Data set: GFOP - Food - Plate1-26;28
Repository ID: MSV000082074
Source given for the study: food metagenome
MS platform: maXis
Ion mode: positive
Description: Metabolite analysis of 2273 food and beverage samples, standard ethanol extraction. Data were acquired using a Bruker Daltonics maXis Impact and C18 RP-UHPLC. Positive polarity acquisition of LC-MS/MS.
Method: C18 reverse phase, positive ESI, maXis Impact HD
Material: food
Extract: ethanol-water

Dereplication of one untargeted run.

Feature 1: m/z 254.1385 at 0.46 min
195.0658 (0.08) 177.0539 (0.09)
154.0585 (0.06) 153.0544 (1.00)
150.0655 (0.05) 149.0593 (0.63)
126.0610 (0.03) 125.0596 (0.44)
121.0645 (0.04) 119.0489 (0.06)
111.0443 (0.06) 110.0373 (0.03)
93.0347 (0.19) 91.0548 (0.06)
The ion is C13H20NO4+.
Fragment ions: 195.0658: C10H11O4+ (loss of C3H9N) | 153.0544: C8H9O3+ (loss of C5H11NO) | 149.0593: C9H9O2+ (loss of C4H11NO2) | 125.0596: C7H9O2+ (loss of C6H11NO2) | 119.0489: C8H7O+ (loss of C5H13NO3) | 111.0443: C6H7O2+ (loss of C7H13NO2) | 93.0347: C6H5O+ (loss of C7H15NO3) | 91.0548: C7H7+ (loss of C6H13NO4)

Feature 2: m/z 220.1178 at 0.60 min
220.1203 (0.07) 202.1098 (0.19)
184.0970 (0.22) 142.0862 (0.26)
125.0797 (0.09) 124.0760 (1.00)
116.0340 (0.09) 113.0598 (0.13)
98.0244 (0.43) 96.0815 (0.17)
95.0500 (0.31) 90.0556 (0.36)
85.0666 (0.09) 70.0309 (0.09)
Level 3: C9H17NO5 | [M+H]+ | pantothenic acid or isomer | C(C)(C)(CO)C(O)C(=O)NCCC(=O)O.
Fragment ions: 220.1203: C9H18NO5+ (precursor) | 184.0970: C9H14NO3+ (loss of 2 H2O) | 142.0862: C7H12NO2+ (loss of C2H6O3) | 124.0760: C7H10NO+ (loss of C2H8O4) | 116.0340: C4H6NO3+ (loss of C5H12O2) | 113.0598: C6H9O2+ (loss of C3H9NO3) | 98.0244: C4H4NO2+ (loss of C5H14O3) | 96.0815: C6H10N+ (loss of C3H8O5) | 95.0500: C6H7O+ (loss of C3H11NO4) | 90.0556: C3H8NO2+ (loss of C6H10O3)

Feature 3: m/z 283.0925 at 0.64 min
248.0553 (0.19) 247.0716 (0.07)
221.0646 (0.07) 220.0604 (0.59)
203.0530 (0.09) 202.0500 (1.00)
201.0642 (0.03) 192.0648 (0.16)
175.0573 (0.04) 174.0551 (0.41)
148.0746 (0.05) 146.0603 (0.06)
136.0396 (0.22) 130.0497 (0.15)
The ion is C12H15N2O6+.
Fragment ions: 248.0553: C12H10NO5+ (loss of H2O + NH3) | 247.0716: C12H11N2O4+ (loss of 2 H2O) | 220.0604: C11H10NO4+ (loss of CH5NO2) | 202.0500: C11H8NO3+ (loss of CH7NO3) | 174.0551: C10H8NO2+ (loss of C2H7NO4) | 146.0603: C9H8NO+ (loss of C3H7NO5) | 136.0396: C7H6NO2+ (loss of C5H9NO4) | 130.0497: C5H8NO3+ (loss of C7H7NO3)

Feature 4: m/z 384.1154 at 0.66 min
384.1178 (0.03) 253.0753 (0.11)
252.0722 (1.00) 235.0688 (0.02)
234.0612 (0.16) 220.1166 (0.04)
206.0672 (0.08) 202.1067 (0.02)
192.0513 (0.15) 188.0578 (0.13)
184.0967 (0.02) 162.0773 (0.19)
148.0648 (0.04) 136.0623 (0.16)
S-N6-succinyladenosine, C14H17N5O8, [M+H]+, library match (level 2). SMILES O=C(O)CC(Nc1ncnc2c1ncn2C1OC(CO)C(O)C1O)C(=O)O.
Fragment ions: 384.1178: C14H18N5O8+ (precursor) | 252.0722: C8H14NO8+ (loss of C6H4N4) | 234.0612: C8H12NO7+ (loss of C6H6N4O) | 188.0578: C8H6N5O+ (loss of C6H12O7) | 136.0623: C5H6N5+ protonated adenine

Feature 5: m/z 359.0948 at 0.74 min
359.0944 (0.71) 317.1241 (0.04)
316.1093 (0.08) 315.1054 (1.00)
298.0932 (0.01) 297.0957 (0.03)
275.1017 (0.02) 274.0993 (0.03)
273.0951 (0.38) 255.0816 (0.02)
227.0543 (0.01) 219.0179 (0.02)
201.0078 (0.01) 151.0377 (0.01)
Ion C13H20NaO10+, likely [M+Na]+ of C13H20O10; structure open.
Fragment ions: 359.0944: C13H20NaO10+ (precursor) | 315.1054: C12H20NaO8+ (loss of CO2) | 273.0951: C10H18NaO7+ (loss of C3H2O3)

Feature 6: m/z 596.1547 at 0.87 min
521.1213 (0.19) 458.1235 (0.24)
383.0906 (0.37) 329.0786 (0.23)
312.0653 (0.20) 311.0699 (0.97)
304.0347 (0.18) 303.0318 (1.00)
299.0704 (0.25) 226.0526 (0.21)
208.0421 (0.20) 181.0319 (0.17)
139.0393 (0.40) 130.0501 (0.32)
Ion C25H30N3O12S+, likely [M+H]+ of C25H29N3O12S; structure open. Class: Carboxylic acids and derivatives.
Fragment ions: 521.1213: C23H25N2O10S+ (loss of C2H5NO2) | 458.1235: C18H24N3O9S+ (loss of C7H6O3) | 329.0786: C16H13N2O6+ | 208.0421: C10H10NO2S+ | 181.0319: C9H9O2S+ | 139.0393: C7H7O3+ | 130.0501: C5H8NO3+
Chance of each structure for C25H29N3O12S [M+H]+: NC(CCC(=O)NC(CSc1c(C2Oc3cc(O)cc(O)c3CC2O)ccc(O)c1O)C(=O)NCC(=O)O)C(=O)O (in silico) 0.09 | NC(CCC(=O)NC(CSc1cc(C2Oc3cc(O)cc(O)c3CC2O)cc(O)c1O)C(=O)NCC(=O)O)C(=O)O (in silico) 0.06 | not listed 0.85

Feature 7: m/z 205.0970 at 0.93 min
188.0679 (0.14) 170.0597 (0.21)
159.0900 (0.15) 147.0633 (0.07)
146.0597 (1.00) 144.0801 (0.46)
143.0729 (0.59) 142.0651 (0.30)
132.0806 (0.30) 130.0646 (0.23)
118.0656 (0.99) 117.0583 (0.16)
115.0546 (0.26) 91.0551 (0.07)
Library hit: Tryptophan; C11H12N2O2; [M+H]+; NC(Cc1c[nH]c2ccccc12)C(=O)O.
Fragment ions: 170.0597: C11H8NO+ (loss of H2O + NH3) | 146.0597: C9H8NO+ (loss of C2H5NO) | 144.0801: C10H10N+ (loss of CH3NO2) | 143.0729: C10H9N+• | 142.0651: C10H8N+ (loss of CH5NO2) | 132.0806: C9H10N+ (loss of C2H3NO2) | 130.0646: C9H8N+ indolylmethyl (quinolinium) | 118.0656: C8H8N+ (loss of C3H5NO2) | 117.0583: C8H7N+• | 115.0546: C9H7+ (loss of C2H6N2O2) | 91.0551: C7H7+ (loss of C4H6N2O2)

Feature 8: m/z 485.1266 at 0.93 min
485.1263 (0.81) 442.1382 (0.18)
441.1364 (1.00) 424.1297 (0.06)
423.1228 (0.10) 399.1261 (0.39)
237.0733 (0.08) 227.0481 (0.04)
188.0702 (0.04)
Ion C19H26NaO13+, likely [M+Na]+ of C19H26O13; structure open.
Fragment ions: 485.1263: C19H26NaO13+ (precursor) | 441.1364: C18H26NaO11+ (loss of CO2) | 399.1261: C16H24NaO10+ (loss of C3H2O3) | 237.0733: C10H14NaO5+

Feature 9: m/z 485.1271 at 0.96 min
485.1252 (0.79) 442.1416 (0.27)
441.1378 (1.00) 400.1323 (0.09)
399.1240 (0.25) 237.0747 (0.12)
Ion C19H26NaO13+, likely [M+Na]+ of C19H26O13; structure open.
Fragment ions: 485.1252: C19H26NaO13+ (precursor) | 441.1378: C18H26NaO11+ (loss of CO2) | 237.0747: C10H14NaO5+

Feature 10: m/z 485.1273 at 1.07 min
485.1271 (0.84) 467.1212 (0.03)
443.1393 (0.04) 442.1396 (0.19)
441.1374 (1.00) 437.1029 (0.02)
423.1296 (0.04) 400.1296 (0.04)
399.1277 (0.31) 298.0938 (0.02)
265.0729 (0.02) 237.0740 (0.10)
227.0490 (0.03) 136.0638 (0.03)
Ion C19H26NaO13+, likely [M+Na]+ of C19H26O13; structure open.
Fragment ions: 485.1271: C19H26NaO13+ (precursor) | 441.1374: C18H26NaO11+ (loss of CO2) | 399.1277: C16H24NaO10+ (loss of C3H2O3) | 237.0740: C10H14NaO5+

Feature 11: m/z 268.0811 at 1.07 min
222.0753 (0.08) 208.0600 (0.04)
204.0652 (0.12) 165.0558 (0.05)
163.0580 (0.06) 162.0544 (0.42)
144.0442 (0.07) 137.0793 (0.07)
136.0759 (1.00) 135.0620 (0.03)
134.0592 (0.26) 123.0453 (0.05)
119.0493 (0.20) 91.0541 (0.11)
Ion C12H14NO6+, likely [M+H]+ of C12H13NO6; structure open. Class: Carboxylic acids and derivatives.
Fragment ions: 208.0600: C10H10NO4+ (loss of C2H4O2) | 204.0652: C11H10NO3+ (loss of CH2O2 + H2O) | 165.0558: C9H9O3+ (loss of C3H5NO3) | 162.0544: C9H8NO2+ (loss of C3H6O4) | 144.0442: C9H6NO+ (loss of C3H8O5) | 136.0759: C8H10NO+ (loss of C4H4O5) | 123.0453: C7H7O2+ (loss of C5H7NO4) | 119.0493: C8H7O+ (loss of C4H7NO5) | 91.0541: C7H7+ (loss of C5H7NO6)
Chance of each structure for C12H13NO6 [M+H]+: O=C(O)CC(=O)NC(Cc1ccc(O)cc1)C(=O)O (in silico) 0.16 | not listed 0.84

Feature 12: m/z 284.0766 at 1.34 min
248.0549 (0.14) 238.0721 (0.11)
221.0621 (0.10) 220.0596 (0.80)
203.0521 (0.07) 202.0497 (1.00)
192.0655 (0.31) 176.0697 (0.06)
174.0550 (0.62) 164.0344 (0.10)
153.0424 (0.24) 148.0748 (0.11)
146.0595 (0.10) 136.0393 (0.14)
Ion C12H14NO7+, likely [M+H]+ of C12H13NO7; structure open. Class: Carboxylic acids and derivatives.
Fragment ions: 248.0549: C12H10NO5+ (loss of 2 H2O) | 238.0721: C11H12NO5+ (loss of CH2O2) | 202.0497: C11H8NO3+ (loss of CH6O4) | 192.0655: C10H10NO3+ (loss of C2H4O4) | 174.0550: C10H8NO2+ (loss of C2H6O5) | 164.0344: C8H6NO3+ (loss of C4H8O4) | 153.0424: C7H7NO3+• | 146.0595: C9H8NO+ (loss of C3H6O6) | 136.0393: C7H6NO2+ (loss of C5H8O5)
Chance of each structure for C12H13NO7 [M+H]+: O=C(O)CCC(Nc1cc(C(=O)O)ccc1O)C(=O)O 0.21 | O=C(O)CCC(Nc1c(O)cccc1C(=O)O)C(=O)O 0.04 | not listed 0.75

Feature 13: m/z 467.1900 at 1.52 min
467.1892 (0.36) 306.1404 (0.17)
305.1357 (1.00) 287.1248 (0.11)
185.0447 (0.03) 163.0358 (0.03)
Ion C21H32NaO10+, likely [M+Na]+ of C21H32O10; structure open.
Fragment ions: 467.1892: C21H32NaO10+ (precursor) | 305.1357: C15H22NaO5+ (loss of C6H10O5) | 287.1248: C15H20NaO4+ (loss of C6H12O6)

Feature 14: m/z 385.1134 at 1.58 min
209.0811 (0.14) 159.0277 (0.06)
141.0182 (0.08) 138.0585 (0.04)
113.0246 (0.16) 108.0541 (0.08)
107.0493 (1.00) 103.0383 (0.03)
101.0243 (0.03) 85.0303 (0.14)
The ion is C17H21O10+.
Fragment ions: 209.0811: C11H13O4+ (loss of C6H8O6) | 141.0182: C6H5O4+ | 107.0493: C7H7O+

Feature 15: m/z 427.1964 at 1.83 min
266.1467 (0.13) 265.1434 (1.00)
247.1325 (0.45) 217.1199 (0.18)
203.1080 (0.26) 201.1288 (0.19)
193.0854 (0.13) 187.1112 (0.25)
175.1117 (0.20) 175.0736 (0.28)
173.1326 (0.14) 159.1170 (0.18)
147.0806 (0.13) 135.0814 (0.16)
Ion C21H31O9+, likely [M+H]+ of C21H30O9; structure open.
Fragment ions: 265.1434: C15H21O4+ (loss of C6H10O5) | 247.1325: C15H19O3+ (loss of C6H12O6) | 203.1080: C13H15O2+ | 201.1288: C14H17O+ | 193.0854: C11H13O3+ | 187.1112: C13H15O+ | 175.1117: C12H15O+ | 173.1326: C13H17+ | 159.1170: C12H15+ | 147.0806: C10H11O+ | 135.0814: C9H11O+

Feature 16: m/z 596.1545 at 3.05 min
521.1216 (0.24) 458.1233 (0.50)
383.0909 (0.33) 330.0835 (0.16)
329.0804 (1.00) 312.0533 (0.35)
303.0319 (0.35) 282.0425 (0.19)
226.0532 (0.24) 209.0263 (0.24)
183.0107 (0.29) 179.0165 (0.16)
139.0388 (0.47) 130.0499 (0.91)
Ion C25H30N3O12S+, likely [M+H]+ of C25H29N3O12S; structure open.
Fragment ions: 521.1216: C23H25N2O10S+ (loss of C2H5NO2) | 458.1233: C18H24N3O9S+ (loss of C7H6O3) | 329.0804: C13H17N2O6S+ | 226.0532: C10H12NO3S+ | 183.0107: C8H7O3S+ | 179.0165: C9H7O2S+ | 139.0388: C7H7O3+ | 130.0499: C5H8NO3+
Chance of each structure for C25H29N3O12S [M+H]+: NC(CCC(=O)NC(CSc1cc(C2Oc3cc(O)cc(O)c3CC2O)cc(O)c1O)C(=O)NCC(=O)O)C(=O)O (in silico) 0.08 | NC(CCC(=O)NC(CSc1c(C2Oc3cc(O)cc(O)c3CC2O)ccc(O)c1O)C(=O)NCC(=O)O)C(=O)O (in silico) 0.07 | not listed 0.85

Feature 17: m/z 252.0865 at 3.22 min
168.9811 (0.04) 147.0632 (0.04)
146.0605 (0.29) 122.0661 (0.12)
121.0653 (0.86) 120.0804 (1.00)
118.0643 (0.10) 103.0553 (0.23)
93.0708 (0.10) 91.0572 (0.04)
Ion C12H14NO5+, likely [M+H]+ of C12H13NO5; structure open.
Fragment ions: 146.0605: C9H8NO+ (loss of C3H6O4) | 121.0653: C8H9O+ (loss of C4H5NO4) | 120.0804: C8H10N+ (loss of C4H4O5) | 103.0553: C8H7+ (loss of C4H7NO5) | 93.0708: C7H9+ (loss of C5H5NO5)
Chance of each structure for C12H13NO5 [M+H]+: n-carboxyacetyl-d-phenylalanine, O=C(O)CC(=O)NC(Cc1ccccc1)C(=O)O 0.18 | COC(=O)C(Cc1ccccc1)NC(=O)C(=O)O (in silico) 0.09 | not listed 0.73

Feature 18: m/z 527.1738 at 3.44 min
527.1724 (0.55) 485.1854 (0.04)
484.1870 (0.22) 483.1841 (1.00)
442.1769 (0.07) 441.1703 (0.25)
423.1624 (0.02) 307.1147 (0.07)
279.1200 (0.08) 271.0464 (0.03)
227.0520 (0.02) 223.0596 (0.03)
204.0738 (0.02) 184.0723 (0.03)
Ion C22H32NaO13+, likely [M+Na]+ of C22H32O13; structure open.
Fragment ions: 527.1724: C22H32NaO13+ (precursor) | 483.1841: C21H32NaO11+ (loss of CO2) | 307.1147: C14H20NaO6+ | 279.1200: C13H20NaO5+

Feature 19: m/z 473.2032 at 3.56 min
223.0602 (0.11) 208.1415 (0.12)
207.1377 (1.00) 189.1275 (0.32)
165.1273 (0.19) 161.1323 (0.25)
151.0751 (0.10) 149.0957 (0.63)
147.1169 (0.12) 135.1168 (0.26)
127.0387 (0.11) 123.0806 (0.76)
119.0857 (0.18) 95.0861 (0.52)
The ion is C22H33O11+.
Fragment ions: 223.0602: C11H11O5+ | 207.1377: C13H19O2+ | 189.1275: C13H17O+ | 165.1273: C11H17O+ | 161.1323: C12H17+ | 151.0751: C9H11O2+ | 149.0957: C10H13O+ | 147.1169: C11H15+ | 135.1168: C10H15+ | 127.0387: C6H7O3+ | 123.0806: C8H11O+ | 119.0857: C9H11+ | 95.0861: C7H11+

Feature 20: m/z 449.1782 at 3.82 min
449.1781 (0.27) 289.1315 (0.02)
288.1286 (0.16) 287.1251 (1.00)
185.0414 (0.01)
Ion C21H30NaO9+, likely [M+Na]+ of C21H30O9; structure open.
Fragment ions: 449.1781: C21H30NaO9+ (precursor) | 287.1251: C15H20NaO4+ (loss of C6H10O5)
